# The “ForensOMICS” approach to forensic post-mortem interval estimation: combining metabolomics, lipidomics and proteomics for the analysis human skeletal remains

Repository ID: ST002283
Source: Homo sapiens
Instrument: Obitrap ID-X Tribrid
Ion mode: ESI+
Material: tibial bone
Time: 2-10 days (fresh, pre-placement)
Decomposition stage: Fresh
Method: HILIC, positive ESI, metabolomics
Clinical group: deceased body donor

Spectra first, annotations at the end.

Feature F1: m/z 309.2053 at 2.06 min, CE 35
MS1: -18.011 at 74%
strong (>30%): 291.1946 [C18H27O3+] 81.0695 [C6H9+] 109.0643 [C7H9O+] 93.0694 [C7H9+] 309.2040 [C18H29O4+ precursor] 59.0488 [C3H7O+] 273.1843 [C18H25O2+] 79.0538 [C6H7+] 95.0850 [C7H11+] 67.0539 [C5H7+] 81.0331 [C5H5O+] 151.1114 [C10H15O+] 131.0852 [C10H11+] 105.0695 [C8H9+] 119.0850 [C9H11+]
medium (5-30%): 123.0798 [C8H11O+] 133.1007 [C10H13+] 91.0538 [C7H7+] 147.1164 [C11H15+] 121.1008 [C9H13+] 95.0488 [C6H7O+] 107.0853 [C8H11+] 121.0644 [C8H9O+] 157.1009 [C12H13+] 263.0517 175.1113 [C12H15O+] 97.0646 [C6H9O+] 71.9754 141.0898 [C8H13O2+]
Feature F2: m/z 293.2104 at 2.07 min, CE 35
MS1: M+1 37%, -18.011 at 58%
strong (>30%): 275.1998 [C18H27O2+] 293.2102 [C18H29O3+ precursor] 81.0695 [C6H9+] 93.0694 [C7H9+] 79.0539 [C6H7+] 95.0851 [C7H11+] 119.0850 [C9H11+] 105.0694 [C8H9+] 91.0538 [C7H7+] 107.0851 [C8H11+] 69.0695 [C5H9+] 67.0538 [C5H7+] 95.0486 [C6H7O+] 81.0331 [C5H5O+] 151.1112 [C10H15O+] 121.1007 [C9H13+] 123.0799 [C8H11O+] 133.1007 [C10H13+] 145.1005 [C11H13+] 149.0956 [C10H13O+]
medium (5-30%): 163.1111 [C11H15O+] 135.1165 [C10H15+] 83.0852 [C6H11+] 109.1007 [C8H13+] 101.0592 [C5H9O2+] 177.1269 [C12H17O+] 159.1162 [C12H15+] 107.0488 [C7H7O+] 131.0851 [C10H11+] 125.0953 [C8H13O+] 117.0696 [C9H9+] 109.0642 [C7H9O+] 257.1902 83.0486 [C5H7O+] 71.0852 [C5H11+] 57.0696 [C4H9+]
Feature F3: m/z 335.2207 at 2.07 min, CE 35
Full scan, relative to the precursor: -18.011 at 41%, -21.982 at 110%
strong (>30%): 335.2202 [C20H31O4+ precursor] 79.0539 [C6H7+] 93.0694 [C7H9+] 91.0539 [C7H7+] 71.0852 [C5H11+] 191.1422 [C13H19O+] 67.0539 [C5H7+] 299.2000 [C20H27O2+] 107.0488 [C7H7O+] 117.0694 [C9H9+] 131.0846 [C10H11+] 81.0695 [C6H9+] 95.0486 [C6H7O+] 95.0854 [C7H11+] 317.2104 [C20H29O3+] 105.0695 [C8H9+] 69.0695 [C5H9+] 99.0802 [C6H11O+]
medium (5-30%): 203.1065 [C13H15O2+] 121.0645 [C8H9O+] 119.0853 [C9H11+] 143.0640 114.0779 125.0594 [C7H9O2+] 206.1866 140.0189 148.1934 171.0651 [C8H11O4+] 106.9625 192.9757 78.0157
Feature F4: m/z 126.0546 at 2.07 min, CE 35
strong (>30%): 126.0545 [C6H8NO2+ precursor]
medium (5-30%): 53.0383 [C4H5+] 71.0124 [C3H3O2+] 56.0492 [C3H6N+] 81.0331 [C5H5O+]
weak (<5%): 80.0491 [C5H6N+] 108.0440 [C6H6NO+] 70.0648 [C4H8N+] 54.0336 [C3H4N+] 55.0539 [C4H7+] 57.0333 [C3H5O+] 68.9969 [C3HO2+] 109.0278 [C6H5O2+] 98.0593 [C5H8NO+] 92.9145 56.9948
Feature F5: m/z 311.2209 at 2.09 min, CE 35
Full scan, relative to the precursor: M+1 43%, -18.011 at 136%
strong (>30%): 275.2000 [C18H27O2+] 67.0539 [C5H7+] 81.0695 [C6H9+] 293.2104 [C18H29O3+] 95.0851 [C7H11+] 93.0694 [C7H9+] 111.0800 [C7H11O+] 79.0539 [C6H7+] 107.0850 [C8H11+] 105.0695 [C8H9+] 91.0538 [C7H7+] 83.0851 [C6H11+] 121.1006 [C9H13+] 69.0695 [C5H9+] 109.1007 [C8H13+] 145.1007 [C11H13+] 83.0488 [C5H7O+] 123.0799 [C8H11O+] 119.0849 [C9H11+] 125.0957 [C8H13O+]
medium (5-30%): 71.0852 [C5H11+] 131.0849 [C10H11+] 99.0800 [C6H11O+] 133.1004 [C10H13+] 107.0489 [C7H7O+] 81.0331 [C5H5O+] 149.0958 [C10H13O+] 293.2282 239.1786 [C18H23+] 163.1116 [C11H15O+] 97.1008 [C7H13+] 151.1112 [C10H15O+] 97.0644 [C6H9O+] 135.1165 [C10H15+] 161.1320 [C12H17+] 139.1112 [C9H15O+]
Feature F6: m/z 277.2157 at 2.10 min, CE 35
strong (>30%): 93.0694 [C7H9+] 277.2154 [C18H29O2+ precursor] 157.0490 67.0539 [C5H7+] 79.0538 [C6H7+] 135.1162 [C10H15+] 81.0695 [C6H9+] 105.0694 [C8H9+] 95.0850 [C7H11+] 217.1946 [C16H25+] 107.0851 [C8H11+] 133.1009 [C10H13+] 121.1007 [C9H13+] 109.1006 [C8H13+] 191.1790 [C14H23+]
medium (5-30%): 149.1317 [C11H17+] 91.0537 [C7H7+] 133.0489 83.0851 [C6H11+] 119.0851 [C9H11+] 221.0791 171.2165 187.1876 150.8139 203.9756 259.2035 71.0854 [C5H11+] 135.9653
Feature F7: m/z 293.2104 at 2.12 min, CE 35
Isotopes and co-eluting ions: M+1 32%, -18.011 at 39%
strong (>30%): 293.2104 [C18H29O3+ precursor] 275.1998 [C18H27O2+] 81.0695 [C6H9+] 95.0851 [C7H11+] 93.0695 [C7H9+] 67.0539 [C5H7+] 95.0487 [C6H7O+] 79.0539 [C6H7+] 91.0538 [C7H7+] 105.0694 [C8H9+] 119.0850 [C9H11+] 123.0799 [C8H11O+] 69.0695 [C5H9+] 107.0851 [C8H11+] 133.1006 [C10H13+]
medium (5-30%): 131.0849 [C10H11+] 151.1111 [C10H15O+] 109.1006 [C8H13+] 121.1007 [C9H13+] 163.1112 [C11H15O+] 83.0852 [C6H11+] 149.0956 [C10H13O+] 81.0331 [C5H5O+] 145.1007 [C11H13+] 159.1161 [C12H15+] 257.1895 [C18H25O+] 117.0693 [C9H9+] 57.0696 [C4H9+] 71.0853 [C5H11+] 97.0644 [C6H9O+] 135.1163 [C10H15+] 83.0489 [C5H7O+] 177.1267 [C12H17O+] 147.1163 [C11H15+] 173.1319 [C13H17+] 111.0435 [C6H7O2+]
Feature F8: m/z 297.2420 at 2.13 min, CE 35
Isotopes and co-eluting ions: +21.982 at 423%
strong (>30%): 81.0695 [C6H9+] 95.0851 [C7H11+] 93.0694 [C7H9+] 121.1011 [C9H13+] 123.0796 [C8H11O+] 91.8847 212.0078 57.0696 [C4H9+] 105.0692 [C8H9+] 86.8933 124.8392 152.8653 87.8941
Feature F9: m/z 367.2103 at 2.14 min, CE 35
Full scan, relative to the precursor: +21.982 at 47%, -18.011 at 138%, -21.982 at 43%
strong (>30%): 367.2089 [C20H31O6+ precursor]
medium (5-30%): 349.1989 [C20H29O5+] 331.1892 [C20H27O4+] 95.0489 [C6H7O+]
weak (<5%): 95.0853 [C7H11+] 68.0154 89.1153
Feature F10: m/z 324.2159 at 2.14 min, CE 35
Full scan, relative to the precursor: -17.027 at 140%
strong (>30%): 306.2057 [C18H28NO3+] 324.2162 [C18H30NO4+ precursor]
medium (5-30%): 288.1943 [C18H26NO2+] 95.0854 [C7H11+] 285.8039 62.9550 81.0694 [C6H9+] 218.9430 114.8754
Feature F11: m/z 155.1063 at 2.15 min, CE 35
strong (>30%): 67.0539 [C5H7+] 55.0539 [C4H7+]
medium (5-30%): 81.0695 [C6H9+] 109.1009 [C8H13+] 95.0487 [C6H7O+] 57.0697 [C4H9+] 51.9094 79.0540 [C6H7+] 54.0038 98.9837
Feature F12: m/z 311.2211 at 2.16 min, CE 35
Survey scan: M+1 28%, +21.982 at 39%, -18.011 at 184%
strong (>30%): 81.0695 [C6H9+] 275.1999 [C18H27O2+] 95.0851 [C7H11+] 93.0695 [C7H9+] 67.0539 [C5H7+] 111.0800 [C7H11O+] 293.2105 [C18H29O3+] 121.1006 [C9H13+] 79.0539 [C6H7+] 107.0851 [C8H11+] 83.0851 [C6H11+] 109.1008 [C8H13+] 105.0695 [C8H9+] 91.0538 [C7H7+] 69.0695 [C5H9+] 119.0851 [C9H11+] 135.1165 [C10H15+] 133.1007 [C10H13+] 149.0955 [C10H13O+]
medium (5-30%): 109.0643 [C7H9O+] 97.1007 [C7H13+] 145.1007 [C11H13+] 125.0958 [C8H13O+] 95.0486 [C6H7O+] 147.1163 [C11H15+] 131.0851 [C10H11+] 71.0489 [C4H7O+] 257.1897 [C18H25O+] 97.0643 [C6H9O+] 139.1112 [C9H15O+] 125.0593 [C7H9O2+] 83.0487 [C5H7O+] 159.1165 [C12H15+] 99.0802 [C6H11O+] 121.0643 [C8H9O+] 123.0800 [C8H11O+]
Feature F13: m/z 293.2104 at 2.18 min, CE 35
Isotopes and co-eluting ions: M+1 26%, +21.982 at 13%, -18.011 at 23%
strong (>30%): 275.1997 [C18H27O2+] 95.0486 [C6H7O+] 81.0695 [C6H9+] 67.0539 [C5H7+] 95.0851 [C7H11+] 293.2104 [C18H29O3+ precursor] 151.1110 [C10H15O+] 91.0538 [C7H7+] 79.0539 [C6H7+] 93.0695 [C7H9+] 131.0850 [C10H11+] 163.1111 [C11H15O+] 105.0695 [C8H9+] 149.0955 [C10H13O+] 145.1005 [C11H13+] 107.0850 [C8H11+] 159.1162 [C12H15+] 133.1006 [C10H13+] 109.1006 [C8H13+]
medium (5-30%): 223.1320 [C13H19O3+] 123.0798 [C8H11O+] 119.0851 [C9H11+] 177.1267 [C12H17O+] 121.1007 [C9H13+] 107.0486 [C7H7O+] 257.1888 [C18H25O+] 173.1322 [C13H17+] 109.0643 [C7H9O+] 97.1008 [C7H13+] 247.2050 [C17H27O+] 83.0849 [C6H11+] 69.0695 [C5H9+] 111.0802 [C7H11O+] 101.0594 [C5H9O2+] 121.0647 [C8H9O+] 81.0336 [C5H5O+]
Feature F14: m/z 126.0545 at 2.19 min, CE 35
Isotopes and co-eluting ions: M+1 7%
strong (>30%): 126.0545 [C6H8NO2+ precursor]
medium (5-30%): 53.0383 [C4H5+] 71.0124 [C3H3O2+] 56.0492 [C3H6N+] 81.0331 [C5H5O+] 70.0648 [C4H8N+] 80.0491 [C5H6N+]
weak (<5%): 98.0596 [C5H8NO+] 108.0439 [C6H6NO+] 54.0335 [C3H4N+] 55.0540 [C4H7+] 57.0332 [C3H5O+] 109.0278 [C6H5O2+] 68.9967 [C3HO2+] 84.9593 58.0648 55.0176 [C3H3O+]
Feature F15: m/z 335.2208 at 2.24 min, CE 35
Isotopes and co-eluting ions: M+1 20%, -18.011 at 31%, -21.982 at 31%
strong (>30%): 335.2209 [C20H31O4+ precursor] 119.0850 [C9H11+] 131.0849 [C10H11+] 91.0537 [C7H7+] 105.0695 [C8H9+] 93.0695 [C7H9+] 67.0540 [C5H7+] 69.0696 [C5H9+] 133.1006 [C10H13+] 147.0800 [C10H11O+] 86.8654 111.0800 [C7H11O+] 271.2052 [C19H27O+] 317.2100 [C20H29O3+] 81.0697 [C6H9+] 311.7610 71.0850 [C5H11+] 115.1571 95.0487 [C6H7O+] 125.0744 207.9510 161.0952 [C11H13O+]
medium (5-30%): 95.0850 [C7H11+] 68.9573 75.0757
Feature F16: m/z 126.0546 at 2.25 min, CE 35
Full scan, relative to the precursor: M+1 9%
strong (>30%): 126.0545 [C6H8NO2+ precursor]
medium (5-30%): 53.0383 [C4H5+] 71.0124 [C3H3O2+] 81.0331 [C5H5O+] 108.0438 [C6H6NO+] 56.0492 [C3H6N+] 80.0491 [C5H6N+]
weak (<5%): 70.0648 [C4H8N+] 54.0335 [C3H4N+] 55.0540 [C4H7+] 109.0281 [C6H5O2+] 57.0332 [C3H5O+] 68.9969 [C3HO2+] 98.0597 [C5H8NO+] 55.0176 [C3H3O+]
Feature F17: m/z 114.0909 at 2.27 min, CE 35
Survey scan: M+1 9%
strong (>30%): 114.0909 [C6H12NO+ precursor]
medium (5-30%): 79.0539 [C6H7+] 69.0696 [C5H9+] 72.0804 [C4H10N+] 55.0539 [C4H7+] 96.0804 [C6H10N+] 55.0175 [C3H3O+]
weak (<5%): 70.0648 [C4H8N+] 97.0643 [C6H9O+] 68.0492 [C4H6N+] 95.0486 67.0540 [C5H7+] 86.0596 [C4H8NO+] 105.0443 86.0960 [C5H12N+] 71.0852 [C5H11+] 57.9781 58.0649 [C3H8N+] 53.0381 [C4H5+]
Feature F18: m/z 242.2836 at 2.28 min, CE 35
strong (>30%): 242.2836 [C16H36N+ precursor] 57.0696 [C4H9+]
medium (5-30%): 71.0853 [C5H11+] 196.1603 98.1178 78.0553 93.9304

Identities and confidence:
F1 (309.2053): Ion formula C18H29O4+; adduct and structure open. Estimated probability 1.00.
F2 (293.2104): Ion formula C18H29O3+; adduct and structure open. Estimated probability 1.00.
F3 (335.2207): Ion formula C20H31O4+; adduct and structure open.
F4 (126.0546): C6H8NO2+; most likely C6H7NO2 as [M+H]+. No structure assigned. Estimated probability 0.99.
Ranked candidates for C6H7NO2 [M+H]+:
- 2-methyl-4H-1,4-oxazepin-5-one, CC1=CNC(=O)C=CO1 (6%)
- Cc1occc(=O)c1N (in silico) (4%)
- Cc1c(N)occc1=O (in silico) (3%)
- something else (87%)
F5 (311.2209): Ion formula C18H31O4+; adduct and structure open. Estimated probability 1.00.
F6 (277.2157): Ion formula C18H29O2+; adduct and structure open. Estimated probability 1.00.
F7 (293.2104): Ion formula C18H29O3+; adduct and structure open. Class: Fatty Acyls. Estimated probability 1.00.
F8 (297.2420): Ion formula C18H33O3+; adduct and structure open.
F9 (367.2103): Ion formula probably C20H31O6+. Estimated probability 0.77.
F10 (324.2159): Ion formula C18H30NO4+; adduct and structure open.
F11 (155.1063): Ion formula C9H15O2+; adduct and structure open.
F12 (311.2211): Ion formula C18H31O4+; adduct and structure open. Class: Fatty Acyls.
F13 (293.2104): Ion formula C18H29O3+; adduct and structure open.
F14 (126.0545): C6H8NO2+; most likely C6H7NO2 as [M+H]+. No structure assigned.
Ranked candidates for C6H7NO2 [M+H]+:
- 2-methyl-4H-1,4-oxazepin-5-one, CC1=CNC(=O)C=CO1 (6%)
- Cc1occc(=O)c1N (in silico) (4%)
- Cc1c(N)occc1=O (in silico) (3%)
- something else (87%)
F15 (335.2208): Ion formula C20H31O4+; adduct and structure open. Estimated probability 1.00.
F16 (126.0546): C6H8NO2+; most likely C6H7NO2 as [M+H]+. No structure assigned. Estimated probability 0.99.
Ranked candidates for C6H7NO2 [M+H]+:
- 2-methyl-4H-1,4-oxazepin-5-one, CC1=CNC(=O)C=CO1 (6%)
- Cc1occc(=O)c1N (in silico) (4%)
- Cc1c(N)occc1=O (in silico) (3%)
- something else (87%)
F17 (114.0909): Ion formula C6H12NO+; adduct and structure open.
F18 (242.2836): Ion formula C16H36N+; adduct and structure open. Class: Organonitrogen compounds.
